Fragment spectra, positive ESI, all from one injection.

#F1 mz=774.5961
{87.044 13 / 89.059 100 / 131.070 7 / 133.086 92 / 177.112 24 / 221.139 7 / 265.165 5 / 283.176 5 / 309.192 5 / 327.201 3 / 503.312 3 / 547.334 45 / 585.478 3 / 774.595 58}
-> Ion C39H84NO13+, likely [M+NH4]+ of C39H80O13; structure open. Likely class: Organooxygen compounds. Estimated probability 0.93. Eluted at 11.0 min.
Candidates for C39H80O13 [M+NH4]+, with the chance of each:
  CCCCCCCCCCCCCCCOCCOCCOCCOCCOCCOCCOCCOCCOCCOCCOCCOCCO: 49%
  something else: 51%
Peak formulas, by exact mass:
  774.595 = precursor
  309.192 = C14H29O7+
  283.176 = C12H27O7+
  265.165 = C12H25O6+
  221.139 = C10H21O5+
  177.112 = C8H17O4+
  133.086 = C6H13O3+
  131.070 = C6H11O3+
  89.059 = C4H9O2+
  87.044 = C4H7O2+

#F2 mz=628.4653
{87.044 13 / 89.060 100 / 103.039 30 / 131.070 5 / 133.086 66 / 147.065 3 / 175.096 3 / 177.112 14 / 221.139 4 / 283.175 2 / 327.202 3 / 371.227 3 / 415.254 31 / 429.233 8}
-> Ion C31H66NO11+, likely [M+NH4]+ of C31H62O11; structure open. Estimated probability 0.98. Eluted at 11.0 min.
Peak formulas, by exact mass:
  429.233 = C18H37O11+
  415.254 = C18H39O10+
  177.112 = C8H17O4+
  133.086 = C6H13O3+
  131.070 = C6H11O3+
  103.039 = C4H7O3+
  89.060 = C4H9O2+
  87.044 = C4H7O2+

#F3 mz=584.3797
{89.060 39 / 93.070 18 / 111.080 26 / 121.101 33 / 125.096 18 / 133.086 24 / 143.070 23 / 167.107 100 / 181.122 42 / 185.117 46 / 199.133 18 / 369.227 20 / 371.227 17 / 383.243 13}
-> The ion is C31H54NO9+. Likely class: Macrolides and analogues. Estimated probability 1.00. Eluted at 11.1 min.
Peak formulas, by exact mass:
  383.243 = C21H35O6+
  371.227 = C16H35O9+
  369.227 = C20H33O6+
  199.133 = C11H19O3+
  185.117 = C10H17O3+
  181.122 = C11H17O2+
  167.107 = C10H15O2+
  143.070 = C7H11O3+
  125.096 = C8H13O+
  121.101 = C9H13+
  111.080 = C7H11O+
  93.070 = C7H9+

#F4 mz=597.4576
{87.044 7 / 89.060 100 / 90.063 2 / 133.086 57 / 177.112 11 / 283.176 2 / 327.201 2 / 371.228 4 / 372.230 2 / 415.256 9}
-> Ion C31H65O10+, likely [M+H]+ of C31H64O10; structure open. Estimated probability 0.92. Eluted at 11.1 min.
Candidates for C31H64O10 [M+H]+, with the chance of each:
  CCCCCCCCCCCCCOCCOCCOCCOCCOCCOCCOCCOCCOCCO: 15%
  something else: 85%
Peak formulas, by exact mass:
  177.112 = C8H17O4+
  133.086 = C6H13O3+
  89.060 = C4H9O2+
  87.044 = C4H7O2+

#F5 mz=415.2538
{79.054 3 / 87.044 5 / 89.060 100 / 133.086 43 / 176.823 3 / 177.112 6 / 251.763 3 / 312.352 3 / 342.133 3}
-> Best structure, with high confidence: Nonaethylene glycol, OCCOCCOCCOCCOCCOCCOCCOCCOCCO (C18H38O10, [M+H]+). Likely class: Organooxygen compounds. Estimated probability 0.91. Eluted at 11.1 min.
Candidates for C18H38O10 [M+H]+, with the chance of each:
  Nonaethylene glycol, OCCOCCOCCOCCOCCOCCOCCOCCOCCO: 91%
  something else: 9%
Peak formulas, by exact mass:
  177.112 = C8H17O4+ (*CCOCCOCCOCCO)
  133.086 = C6H13O3+ (*CCOCCOCCO)
  89.060 = C4H9O2+ (*CCOCCO)
  87.044 = C4H7O2+

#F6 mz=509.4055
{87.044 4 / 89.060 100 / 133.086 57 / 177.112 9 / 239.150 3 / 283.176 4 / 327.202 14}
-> Ion C27H57O8+, likely [M+H]+ of C27H56O8; structure open. Likely class: Organooxygen compounds. Estimated probability 0.97. Eluted at 11.1 min.
Candidates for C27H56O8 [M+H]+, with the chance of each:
  CCCCCCCCCCCCCOCCOCCOCCOCCOCCOCCOCCO: 17%
  CCCCCCCCCCCC(C)OCCOCCOCCOCCOCCOCCOCCO (in silico): 8%
  CC(C)CCCCCCCCCCOCCOCCOCCOCCOCCOCCOCCO: 4%
  something else: 71%
Peak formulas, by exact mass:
  327.202 = C14H31O8+
  283.176 = C12H27O7+
  87.044 = C4H7O2+

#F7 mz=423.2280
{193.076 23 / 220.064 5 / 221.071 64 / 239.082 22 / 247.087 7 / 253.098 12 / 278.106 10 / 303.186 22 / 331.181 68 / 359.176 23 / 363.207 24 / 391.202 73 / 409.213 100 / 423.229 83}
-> Ion C25H31N2O4+, likely [M+H]+ of C25H30N2O4; structure open. Likely class: Diazanaphthalenes. Estimated probability 0.96. Eluted at 11.1 min.
Candidates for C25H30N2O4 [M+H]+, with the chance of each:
  COC(=O)c1cccc2nc3c(CC(CCCCC(C)C)C(=O)OC)cccc3nc12 (in silico): 6%
  COC(=O)c1cccc2nc3c(C(CCCCCC(C)C)C(=O)OC)cccc3nc12 (in silico): 5%
  CCC(C)CCCCC(C(=O)OC)c1cccc2nc3c(C(=O)OC)cccc3nc12 (in silico): 3%
  something else: 86%
Peak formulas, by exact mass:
  423.229 = precursor
  409.213 = C24H29N2O4+ (CH2 lost)
  391.202 = C24H27N2O3+ (CH4O lost)
  363.207 = C23H27N2O2+ (C2H4O2 lost)
  359.176 = C23H23N2O2+ (C2H8O2 lost)
  331.181 = C22H23N2O+ (C3H8O3 lost)
  303.186 = C21H23N2+
  253.098 = C15H13N2O2+
  247.087 = C16H11N2O+
  239.082 = C14H11N2O2+
  221.071 = C14H9N2O+
  193.076 = C13H9N2+

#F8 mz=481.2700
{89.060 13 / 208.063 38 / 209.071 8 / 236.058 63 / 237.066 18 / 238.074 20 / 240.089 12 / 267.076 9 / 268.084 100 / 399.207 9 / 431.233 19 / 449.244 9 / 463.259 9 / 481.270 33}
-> Formula C28H36N2O5 ([M+H]+), rings plus double bonds: 12. No structure assigned. Eluted at 11.1 min.
Peak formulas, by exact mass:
  481.270 = precursor
  463.259 = C28H35N2O4+ (H2O lost)
  449.244 = C27H33N2O4+ (CH4O lost)
  431.233 = C27H31N2O3+ (CH6O2 lost)
  399.207 = C26H27N2O2+ (C2H10O3 lost)
  268.084 = C15H12N2O3+•
  267.076 = C15H11N2O3+
  240.089 = C14H12N2O2+•
  238.074 = C14H10N2O2+•
  237.066 = C14H9N2O2+
  236.058 = C14H8N2O2+•
  209.071 = C13H9N2O+
  208.063 = C13H8N2O+•

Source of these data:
Organism or sample type: Amycolatopsis japonicum
MS platform: Orbitrap ID-X
Preparation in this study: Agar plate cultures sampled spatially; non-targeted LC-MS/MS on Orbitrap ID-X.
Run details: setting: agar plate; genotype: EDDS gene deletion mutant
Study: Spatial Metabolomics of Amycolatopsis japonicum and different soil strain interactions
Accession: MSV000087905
